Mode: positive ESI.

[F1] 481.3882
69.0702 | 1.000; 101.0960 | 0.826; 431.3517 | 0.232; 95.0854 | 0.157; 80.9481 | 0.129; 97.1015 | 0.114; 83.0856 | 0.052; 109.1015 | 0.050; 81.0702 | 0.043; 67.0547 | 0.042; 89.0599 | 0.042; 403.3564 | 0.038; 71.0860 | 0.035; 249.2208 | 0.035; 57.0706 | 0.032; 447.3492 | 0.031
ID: Best ion formula, uncertain: C29H53O5+. tR 329 s.
Assigned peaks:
  431.3517 C28H47O3+ (loss of CH6O2)
  109.1015 C8H13+
  101.0960 C6H13O+
  97.1015 C7H13+
  95.0854 C7H11+
  83.0856 C6H11+
  81.0702 C6H9+
  69.0702 C5H9+
  67.0547 C5H7+

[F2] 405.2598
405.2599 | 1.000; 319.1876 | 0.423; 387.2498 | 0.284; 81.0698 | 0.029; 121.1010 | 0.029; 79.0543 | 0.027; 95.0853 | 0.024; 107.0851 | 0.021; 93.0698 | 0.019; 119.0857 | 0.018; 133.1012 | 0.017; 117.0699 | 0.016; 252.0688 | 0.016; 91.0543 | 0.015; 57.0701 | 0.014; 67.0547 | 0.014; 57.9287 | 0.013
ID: Ion C22H38NaO5+, likely [M+Na]+ of C22H38O5; structure open. tR 269 s.
Assigned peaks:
  405.2599 C22H38NaO5+ (precursor)
  387.2498 C22H36NaO4+ (loss of H2O)
  319.1876 C17H28NaO4+ (loss of C5H10O)
  121.1010 C9H13+
  119.0857 C9H11+
  107.0851 C8H11+
  95.0853 C7H11+
  93.0698 C7H9+
  81.0698 C6H9+
  79.0543 C6H7+

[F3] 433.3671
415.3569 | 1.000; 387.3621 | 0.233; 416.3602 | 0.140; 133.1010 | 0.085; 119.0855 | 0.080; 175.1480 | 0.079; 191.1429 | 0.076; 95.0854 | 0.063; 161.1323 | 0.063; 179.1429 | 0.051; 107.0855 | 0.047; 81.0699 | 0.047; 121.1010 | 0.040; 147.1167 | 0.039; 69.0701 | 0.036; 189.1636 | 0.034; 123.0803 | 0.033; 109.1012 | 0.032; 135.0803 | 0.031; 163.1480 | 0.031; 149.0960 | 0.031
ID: Composition C28H49O3+; not identified further. tR 323 s.
Assigned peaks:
  415.3569 C28H47O2+ (loss of H2O)
  387.3621 C27H47O+ (loss of CH2O2)
  191.1429 C13H19O+
  179.1429 C12H19O+
  175.1480 C13H19+
  161.1323 C12H17+
  133.1010 C10H13+
  121.1010 C9H13+
  119.0855 C9H11+
  107.0855 C8H11+
  95.0854 C7H11+
  81.0699 C6H9+

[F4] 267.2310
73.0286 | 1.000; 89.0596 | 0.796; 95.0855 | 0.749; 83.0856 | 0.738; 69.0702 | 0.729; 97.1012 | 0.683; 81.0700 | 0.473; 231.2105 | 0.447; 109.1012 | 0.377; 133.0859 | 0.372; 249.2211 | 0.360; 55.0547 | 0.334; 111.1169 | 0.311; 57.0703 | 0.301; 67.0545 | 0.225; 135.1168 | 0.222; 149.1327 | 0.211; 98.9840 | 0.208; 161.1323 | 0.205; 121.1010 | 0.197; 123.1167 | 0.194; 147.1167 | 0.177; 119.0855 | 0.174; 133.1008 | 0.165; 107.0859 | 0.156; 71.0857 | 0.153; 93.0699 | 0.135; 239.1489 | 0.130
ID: Ion C17H31O2+, likely [M+H]+ of C17H30O2; structure open. tR 287 s.
Assigned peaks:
  249.2211 C17H29O+ (loss of H2O)
  231.2105 C17H27+ (loss of 2 H2O)
  149.1327 C11H17+
  135.1168 C10H15+
  133.1008 C10H13+
  123.1167 C9H15+
  121.1010 C9H13+
  119.0855 C9H11+
  111.1169 C8H15+
  109.1012 C8H13+
  107.0859 C8H11+
  97.1012 C7H13+
  95.0855 C7H11+
  93.0699 C7H9+
  83.0856 C6H11+
  81.0700 C6H9+
  73.0286 C3H5O2+
  71.0857 C5H11+
  69.0702 C5H9+
  67.0545 C5H7+
  57.0703 C4H9+
  55.0547 C4H7+

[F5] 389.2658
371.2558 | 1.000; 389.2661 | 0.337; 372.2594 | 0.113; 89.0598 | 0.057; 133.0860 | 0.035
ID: Ion C22H38NaO4+, likely [M+Na]+ of C22H38O4; structure open. tR 288 s.
Assigned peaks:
  389.2661 C22H38NaO4+ (precursor)
  371.2558 C22H36NaO3+ (loss of H2O)

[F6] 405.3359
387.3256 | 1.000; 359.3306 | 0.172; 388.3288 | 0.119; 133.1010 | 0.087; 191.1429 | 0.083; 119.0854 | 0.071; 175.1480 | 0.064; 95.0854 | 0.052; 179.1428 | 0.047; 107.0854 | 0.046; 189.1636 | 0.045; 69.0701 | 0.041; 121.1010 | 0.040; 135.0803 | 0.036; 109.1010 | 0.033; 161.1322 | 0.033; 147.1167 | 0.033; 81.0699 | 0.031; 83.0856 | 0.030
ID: Composition C26H45O3+; not identified further. tR 300 s.
Assigned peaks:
  387.3256 C26H43O2+ (loss of H2O)
  359.3306 C25H43O+ (loss of CH2O2)
  191.1429 C13H19O+
  189.1636 C14H21+
  179.1428 C12H19O+
  175.1480 C13H19+
  133.1010 C10H13+
  121.1010 C9H13+
  119.0854 C9H11+
  107.0854 C8H11+
  95.0854 C7H11+
  69.0701 C5H9+

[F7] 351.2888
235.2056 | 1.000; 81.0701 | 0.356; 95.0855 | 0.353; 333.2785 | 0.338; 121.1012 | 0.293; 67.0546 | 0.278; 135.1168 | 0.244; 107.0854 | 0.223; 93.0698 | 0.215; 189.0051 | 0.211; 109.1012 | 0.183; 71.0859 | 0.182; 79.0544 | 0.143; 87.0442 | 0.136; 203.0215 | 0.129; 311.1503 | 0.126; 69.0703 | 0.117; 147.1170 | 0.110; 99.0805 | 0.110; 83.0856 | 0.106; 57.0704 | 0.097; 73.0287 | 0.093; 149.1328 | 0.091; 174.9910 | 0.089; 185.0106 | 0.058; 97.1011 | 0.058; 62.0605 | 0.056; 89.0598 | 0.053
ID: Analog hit: FA 18:3;O | [M+H]+ | delta +56.0626 | +C4H8. Likely C22H38O3, observed as [M+H]+. Treat the relationship as a lead only. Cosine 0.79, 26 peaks. tR 317 s.
Assigned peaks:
  333.2785 C22H37O2+ (loss of H2O)
  235.2056 C16H27O+
  149.1328 C11H17+
  147.1170 C11H15+
  135.1168 C10H15+
  121.1012 C9H13+
  109.1012 C8H13+
  107.0854 C8H11+
  99.0805 C6H11O+
  97.1011 C7H13+
  95.0855 C7H11+
  93.0698 C7H9+
  83.0856 C6H11+
  81.0701 C6H9+
  79.0544 C6H7+
  71.0859 C5H11+
  69.0703 C5H9+
  67.0546 C5H7+

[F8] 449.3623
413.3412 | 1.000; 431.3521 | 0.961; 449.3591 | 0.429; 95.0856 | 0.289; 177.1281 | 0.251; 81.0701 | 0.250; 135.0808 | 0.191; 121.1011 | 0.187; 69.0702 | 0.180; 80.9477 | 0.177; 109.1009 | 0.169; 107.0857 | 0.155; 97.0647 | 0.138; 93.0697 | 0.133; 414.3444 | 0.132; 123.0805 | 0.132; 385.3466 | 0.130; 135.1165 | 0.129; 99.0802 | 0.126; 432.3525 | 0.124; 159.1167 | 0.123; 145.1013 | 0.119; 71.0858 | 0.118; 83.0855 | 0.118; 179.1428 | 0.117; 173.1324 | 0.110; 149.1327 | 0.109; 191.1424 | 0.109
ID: Best ion formula, uncertain: C28H49O4+. tR 331 s.
Assigned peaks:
  449.3591 C28H49O4+ (precursor)
  431.3521 C28H47O3+ (loss of H2O)
  413.3412 C28H45O2+ (loss of 2 H2O)
  385.3466 C27H45O+ (loss of CH2O2 + H2O)
  191.1424 C13H19O+
  179.1428 C12H19O+
  177.1281 C12H17O+
  173.1324 C13H17+
  159.1167 C12H15+
  149.1327 C11H17+
  145.1013 C11H13+
  135.1165 C10H15+
  135.0808 C9H11O+
  123.0805 C8H11O+
  121.1011 C9H13+
  109.1009 C8H13+
  107.0857 C8H11+
  99.0802 C6H11O+
  97.0647 C6H9O+
  95.0856 C7H11+
  93.0697 C7H9+
  83.0855 C6H11+
  81.0701 C6H9+
  71.0858 C5H11+
  69.0702 C5H9+

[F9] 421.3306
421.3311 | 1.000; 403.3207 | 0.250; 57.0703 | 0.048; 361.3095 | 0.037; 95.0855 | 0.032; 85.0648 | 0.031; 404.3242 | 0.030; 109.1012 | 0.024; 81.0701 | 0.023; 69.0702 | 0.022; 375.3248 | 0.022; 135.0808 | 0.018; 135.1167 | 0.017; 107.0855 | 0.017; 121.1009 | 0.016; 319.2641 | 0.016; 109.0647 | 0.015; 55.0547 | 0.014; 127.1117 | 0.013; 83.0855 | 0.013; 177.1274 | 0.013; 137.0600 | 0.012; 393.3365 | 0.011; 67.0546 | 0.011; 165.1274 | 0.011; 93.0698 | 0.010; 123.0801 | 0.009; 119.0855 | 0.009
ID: Composition C26H45O4+; not identified further. tR 317 s.
Assigned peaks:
  421.3311 C26H45O4+ (precursor)
  403.3207 C26H43O3+ (loss of H2O)
  393.3365 C25H45O3+ (loss of CO)
  375.3248 C25H43O2+ (loss of CH2O2)
  361.3095 C24H41O2+ (loss of C2H4O2)
  319.2641 C21H35O2+
  177.1274 C12H17O+
  165.1274 C11H17O+
  137.0600 C8H9O2+
  135.1167 C10H15+
  135.0808 C9H11O+
  127.1117 C8H15O+
  121.1009 C9H13+
  109.1012 C8H13+
  109.0647 C7H9O+
  107.0855 C8H11+
  95.0855 C7H11+
  93.0698 C7H9+
  85.0648 C5H9O+
  83.0855 C6H11+
  81.0701 C6H9+
  69.0702 C5H9+
  67.0546 C5H7+
  57.0703 C4H9+
  55.0547 C4H7+

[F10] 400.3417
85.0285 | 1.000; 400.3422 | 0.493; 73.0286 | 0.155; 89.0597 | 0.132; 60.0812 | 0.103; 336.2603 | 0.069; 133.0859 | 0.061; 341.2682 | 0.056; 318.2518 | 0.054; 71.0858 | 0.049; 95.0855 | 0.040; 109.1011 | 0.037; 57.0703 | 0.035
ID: Fragments are those of a acylcarnitine. Mass fits CAR 16:0, C23H45NO4, as [M+H]+. tR 276 s.
Assigned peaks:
  400.3422 C23H46NO4+ (precursor)
  341.2682 C20H37O4+ (loss of C3H9N)
  95.0855 C7H11+
  85.0285 C4H5O2+
  73.0286 C3H5O2+
  71.0858 C5H11+
  60.0812 C3H10N+

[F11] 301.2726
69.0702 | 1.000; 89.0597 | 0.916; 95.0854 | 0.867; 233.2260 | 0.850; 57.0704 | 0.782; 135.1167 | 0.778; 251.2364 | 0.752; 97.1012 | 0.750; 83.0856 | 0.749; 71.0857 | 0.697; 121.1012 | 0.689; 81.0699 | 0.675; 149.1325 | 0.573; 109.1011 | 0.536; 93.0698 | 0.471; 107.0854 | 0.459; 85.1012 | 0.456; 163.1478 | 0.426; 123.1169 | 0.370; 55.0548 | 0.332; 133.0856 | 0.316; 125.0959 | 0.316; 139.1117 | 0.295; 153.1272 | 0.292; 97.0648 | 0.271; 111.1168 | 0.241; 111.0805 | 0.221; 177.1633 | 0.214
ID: Level 3: related to the [M+H]+ ion of Methyl 12-hydroxyoctadecanoate, CCCCCCC(O)CCCCCCCCCCC(=O)OC, with -CH2 (-14.0157 Da). Ion C18H37O3+, neutral C18H36O3. Suggests one CH2 fewer (demethylated form or lower homolog). Treat the relationship as a lead only. tR 313 s.
Assigned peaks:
  251.2364 C17H31O+ (loss of CH6O2)
  233.2260 C17H29+ (loss of CH8O3)
  163.1478 C12H19+
  153.1272 C10H17O+
  149.1325 C11H17+
  139.1117 C9H15O+
  135.1167 C10H15+
  125.0959 C8H13O+
  123.1169 C9H15+
  121.1012 C9H13+
  111.1168 C8H15+
  111.0805 C7H11O+
  109.1011 C8H13+
  107.0854 C8H11+
  97.1012 C7H13+
  97.0648 C6H9O+
  95.0854 C7H11+
  93.0698 C7H9+
  85.1012 C6H13+
  83.0856 C6H11+
  81.0699 C6H9+
  71.0857 C5H11+
  69.0702 C5H9+
  57.0704 C4H9+
  55.0548 C4H7+

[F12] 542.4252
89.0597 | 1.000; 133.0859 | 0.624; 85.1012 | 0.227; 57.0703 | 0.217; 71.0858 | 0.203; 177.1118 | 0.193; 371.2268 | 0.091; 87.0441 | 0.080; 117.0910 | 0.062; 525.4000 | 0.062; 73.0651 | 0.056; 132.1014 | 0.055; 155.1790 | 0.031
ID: Composition C27H60NO9+; not identified further. Class: Organooxygen compounds. tR 278 s.
Assigned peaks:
  525.4000 C27H57O9+ (loss of NH3)
  371.2268 C16H35O9+
  177.1118 C8H17O4+
  133.0859 C6H13O3+
  117.0910 C6H13O2+
  89.0597 C4H9O2+
  87.0441 C4H7O2+
  85.1012 C6H13+
  73.0651 C4H9O+
  71.0858 C5H11+
  57.0703 C4H9+

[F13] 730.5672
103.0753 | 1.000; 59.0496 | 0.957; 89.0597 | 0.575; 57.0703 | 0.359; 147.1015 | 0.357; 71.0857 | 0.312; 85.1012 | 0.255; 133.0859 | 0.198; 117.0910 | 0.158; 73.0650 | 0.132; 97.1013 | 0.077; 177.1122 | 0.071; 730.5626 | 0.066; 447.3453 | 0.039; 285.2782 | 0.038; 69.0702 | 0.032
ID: Ion C37H80NO12+, likely [M+NH4]+ of C37H76O12; structure open. Class: Organooxygen compounds. tR 340 s.
Assigned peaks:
  730.5626 C37H80NO12+ (precursor)
  177.1122 C8H17O4+
  147.1015 C7H15O3+
  133.0859 C6H13O3+
  117.0910 C6H13O2+
  103.0753 C5H11O2+
  97.1013 C7H13+
  89.0597 C4H9O2+
  85.1012 C6H13+
  73.0650 C4H9O+
  71.0857 C5H11+
  59.0496 C3H7O+
  57.0703 C4H9+
Candidates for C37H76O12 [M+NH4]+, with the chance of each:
  CCCCCCCCCCCCCCOCCOCCOCCOCCOCCOCCOCCOCCOCCOCCOCCOC (in silico), p=19%
  CCCCCCCCCCCCCCCOCCOCCOCCOCCOCCOCCOCCOCCOCCOCCOCCO, p=5%
  not listed, p=76%

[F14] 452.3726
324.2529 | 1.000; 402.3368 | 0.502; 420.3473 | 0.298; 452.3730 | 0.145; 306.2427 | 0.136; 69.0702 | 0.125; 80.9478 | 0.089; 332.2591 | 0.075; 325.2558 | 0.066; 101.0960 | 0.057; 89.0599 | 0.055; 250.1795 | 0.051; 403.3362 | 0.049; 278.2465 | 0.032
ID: Composition C27H50NO4+; not identified further. tR 313 s.
Assigned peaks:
  452.3730 C27H50NO4+ (precursor)
  420.3473 C26H46NO3+ (loss of CH4O)
  402.3368 C26H44NO2+ (loss of CH6O2)
  324.2529 C19H34NO3+
  306.2427 C19H32NO2+
  250.1795 C15H24NO2+
  101.0960 C6H13O+
  69.0702 C5H9+

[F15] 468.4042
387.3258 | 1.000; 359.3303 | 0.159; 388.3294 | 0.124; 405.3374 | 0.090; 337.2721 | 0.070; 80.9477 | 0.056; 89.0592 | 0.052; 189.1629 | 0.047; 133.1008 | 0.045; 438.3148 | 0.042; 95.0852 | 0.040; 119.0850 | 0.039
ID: Ion C28H54NO4+, likely [M+NH4]+ of C28H50O4; structure open. tR 300 s.
Assigned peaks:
  405.3374 C26H45O3+ (loss of C2H9NO)
  387.3258 C26H43O2+ (loss of C2H11NO2)
  359.3303 C25H43O+
  337.2721 C21H37O3+
  189.1629 C14H21+
  133.1008 C10H13+
  95.0852 C7H11+

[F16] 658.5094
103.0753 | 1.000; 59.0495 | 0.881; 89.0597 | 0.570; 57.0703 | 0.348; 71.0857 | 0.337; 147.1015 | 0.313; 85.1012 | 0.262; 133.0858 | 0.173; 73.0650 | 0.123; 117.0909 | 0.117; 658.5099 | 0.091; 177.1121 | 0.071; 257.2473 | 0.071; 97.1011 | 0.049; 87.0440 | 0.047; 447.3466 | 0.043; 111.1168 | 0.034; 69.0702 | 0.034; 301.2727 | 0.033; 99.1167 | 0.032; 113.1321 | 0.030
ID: Ion C33H72NO11+, likely [M+NH4]+ of C33H68O11; structure open. Class: Organooxygen compounds. tR 312 s.
Assigned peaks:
  658.5099 C33H72NO11+ (precursor)
  257.2473 C16H33O2+
  177.1121 C8H17O4+
  147.1015 C7H15O3+
  133.0858 C6H13O3+
  117.0909 C6H13O2+
  103.0753 C5H11O2+
  97.1011 C7H13+
  89.0597 C4H9O2+
  87.0440 C4H7O2+
  85.1012 C6H13+
  73.0650 C4H9O+
  71.0857 C5H11+
  59.0495 C3H7O+
  57.0703 C4H9+
Candidates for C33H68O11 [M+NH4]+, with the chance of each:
  CCCCCCCCCCCCOCCOCCOCCOCCOCCOCCOCCOCCOCCOCCOC, p=50%
  CCCCCCCCCCCCOCCOCCCOCCOCCOCCOCCOCCOCCOCCOCCO, p=7%
  CCCCCCCCCCCCOCCOCCOCCOCCOCCOCCOCCOCCOCCOCCCO, p=3%
  not listed, p=40%

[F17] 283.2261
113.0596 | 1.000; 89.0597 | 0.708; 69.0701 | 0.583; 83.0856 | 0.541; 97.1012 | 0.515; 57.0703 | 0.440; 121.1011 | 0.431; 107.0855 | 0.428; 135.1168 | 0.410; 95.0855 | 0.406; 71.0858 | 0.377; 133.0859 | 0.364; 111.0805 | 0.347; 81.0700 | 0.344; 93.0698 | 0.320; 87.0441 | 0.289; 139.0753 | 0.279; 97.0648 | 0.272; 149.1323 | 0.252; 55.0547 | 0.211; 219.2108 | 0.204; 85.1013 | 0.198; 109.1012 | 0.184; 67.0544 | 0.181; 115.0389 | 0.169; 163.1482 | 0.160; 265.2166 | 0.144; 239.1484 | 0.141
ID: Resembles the [M+H-H2O]+ spectrum of 16-hydroxypalmitic acid (O=C(O)CCCCCCCCCCCCCCCO, m/z 255.2319); the precursor differs by +CO. That gives C17H31O3+. The formula is firmer than the structure. tR 289 s.
Assigned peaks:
  265.2166 C17H29O2+ (loss of H2O)
  219.2108 C16H27+ (loss of CH2O2 + H2O)
  163.1482 C12H19+
  149.1323 C11H17+
  139.0753 C8H11O2+
  135.1168 C10H15+
  121.1011 C9H13+
  113.0596 C6H9O2+
  111.0805 C7H11O+
  109.1012 C8H13+
  107.0855 C8H11+
  97.1012 C7H13+
  97.0648 C6H9O+
  95.0855 C7H11+
  93.0698 C7H9+
  85.1013 C6H13+
  83.0856 C6H11+
  81.0700 C6H9+
  71.0858 C5H11+
  69.0701 C5H9+
  67.0544 C5H7+
  57.0703 C4H9+
  55.0547 C4H7+

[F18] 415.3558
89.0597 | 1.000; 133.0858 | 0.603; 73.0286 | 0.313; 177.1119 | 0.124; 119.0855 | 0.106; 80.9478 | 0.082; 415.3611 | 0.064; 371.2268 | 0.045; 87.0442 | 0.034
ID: Composition C28H47O2+; not identified further. This ion alone may not settle the call. tR 324 s.
Assigned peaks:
  415.3611 C28H47O2+ (precursor)
  119.0855 C9H11+
  73.0286 C3H5O2+

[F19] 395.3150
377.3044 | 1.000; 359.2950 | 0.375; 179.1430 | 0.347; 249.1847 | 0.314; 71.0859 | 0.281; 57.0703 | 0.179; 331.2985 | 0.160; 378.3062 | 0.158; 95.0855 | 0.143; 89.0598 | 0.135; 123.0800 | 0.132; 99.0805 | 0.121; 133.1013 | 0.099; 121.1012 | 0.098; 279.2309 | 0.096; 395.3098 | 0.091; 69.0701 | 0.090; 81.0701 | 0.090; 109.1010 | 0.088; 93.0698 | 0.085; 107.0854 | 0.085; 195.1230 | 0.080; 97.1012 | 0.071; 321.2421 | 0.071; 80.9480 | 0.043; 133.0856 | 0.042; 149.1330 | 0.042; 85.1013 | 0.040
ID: Composition C24H43O4+; not identified further. tR 290 s.
Assigned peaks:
  377.3044 C24H41O3+ (loss of H2O)
  359.2950 C24H39O2+ (loss of 2 H2O)
  331.2985 C23H39O+ (loss of CH2O2 + H2O)
  321.2421 C20H33O3+ (loss of C4H10O)
  279.2309 C18H31O2+
  249.1847 C16H25O2+
  179.1430 C12H19O+
  149.1330 C11H17+
  133.1013 C10H13+
  123.0800 C8H11O+
  121.1012 C9H13+
  109.1010 C8H13+
  107.0854 C8H11+
  99.0805 C6H11O+
  97.1012 C7H13+
  95.0855 C7H11+
  93.0698 C7H9+
  81.0701 C6H9+
  71.0859 C5H11+
  69.0701 C5H9+
  57.0703 C4H9+

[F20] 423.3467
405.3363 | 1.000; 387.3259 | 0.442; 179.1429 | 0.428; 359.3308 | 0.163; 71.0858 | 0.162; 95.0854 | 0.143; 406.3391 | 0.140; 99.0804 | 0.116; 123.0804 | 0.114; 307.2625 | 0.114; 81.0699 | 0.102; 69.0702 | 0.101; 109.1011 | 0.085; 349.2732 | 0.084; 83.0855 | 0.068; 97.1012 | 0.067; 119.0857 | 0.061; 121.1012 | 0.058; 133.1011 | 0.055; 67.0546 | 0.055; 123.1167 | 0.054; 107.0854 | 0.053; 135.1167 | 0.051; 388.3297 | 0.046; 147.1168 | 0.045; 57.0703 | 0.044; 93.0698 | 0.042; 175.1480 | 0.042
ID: Composition C26H47O4+; not identified further. tR 315 s.
Assigned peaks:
  405.3363 C26H45O3+ (loss of H2O)
  387.3259 C26H43O2+ (loss of 2 H2O)
  359.3308 C25H43O+ (loss of CH2O2 + H2O)
  349.2732 C22H37O3+ (loss of C4H10O)
  307.2625 C20H35O2+
  179.1429 C12H19O+
  175.1480 C13H19+
  147.1168 C11H15+
  135.1167 C10H15+
  133.1011 C10H13+
  123.1167 C9H15+
  123.0804 C8H11O+
  121.1012 C9H13+
  119.0857 C9H11+
  109.1011 C8H13+
  107.0854 C8H11+
  99.0804 C6H11O+
  97.1012 C7H13+
  95.0854 C7H11+
  93.0698 C7H9+
  83.0855 C6H11+
  81.0699 C6H9+
  71.0858 C5H11+
  69.0702 C5H9+
  67.0546 C5H7+
  57.0703 C4H9+

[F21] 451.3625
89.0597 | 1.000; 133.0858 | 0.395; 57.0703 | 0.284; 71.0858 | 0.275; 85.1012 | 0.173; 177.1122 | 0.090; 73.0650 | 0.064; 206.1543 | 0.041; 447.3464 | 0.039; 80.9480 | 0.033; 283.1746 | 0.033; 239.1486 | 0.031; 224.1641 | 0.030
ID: Composition C24H51O7+; not identified further. Class: Organooxygen compounds. tR 296 s.
Assigned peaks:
  85.1012 C6H13+
  73.0650 C4H9O+
  71.0858 C5H11+
  57.0703 C4H9+

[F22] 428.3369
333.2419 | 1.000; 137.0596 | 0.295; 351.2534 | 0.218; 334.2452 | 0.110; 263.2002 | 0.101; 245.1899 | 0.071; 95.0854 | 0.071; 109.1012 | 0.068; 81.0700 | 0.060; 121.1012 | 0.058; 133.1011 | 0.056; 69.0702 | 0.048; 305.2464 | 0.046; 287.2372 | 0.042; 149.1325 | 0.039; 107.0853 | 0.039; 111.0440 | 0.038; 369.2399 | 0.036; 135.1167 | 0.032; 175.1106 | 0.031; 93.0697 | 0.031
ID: Ion C24H46NO5+, likely [M+NH4]+ of C24H42O5; structure open. tR 293 s.
Assigned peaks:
  351.2534 C21H35O4+ (loss of C3H11NO)
  333.2419 C21H33O3+ (loss of C3H13NO2)
  137.0596 C8H9O2+
  133.1011 C10H13+
  121.1012 C9H13+
  109.1012 C8H13+
  95.0854 C7H11+
  81.0700 C6H9+
  69.0702 C5H9+

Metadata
Source given for the study: environmental samples
Instrument: Q Exactive
Preparation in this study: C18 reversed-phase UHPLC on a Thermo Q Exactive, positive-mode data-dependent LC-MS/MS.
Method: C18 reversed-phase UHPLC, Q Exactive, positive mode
Dataset: EMP 500 Metabolomics
Accession: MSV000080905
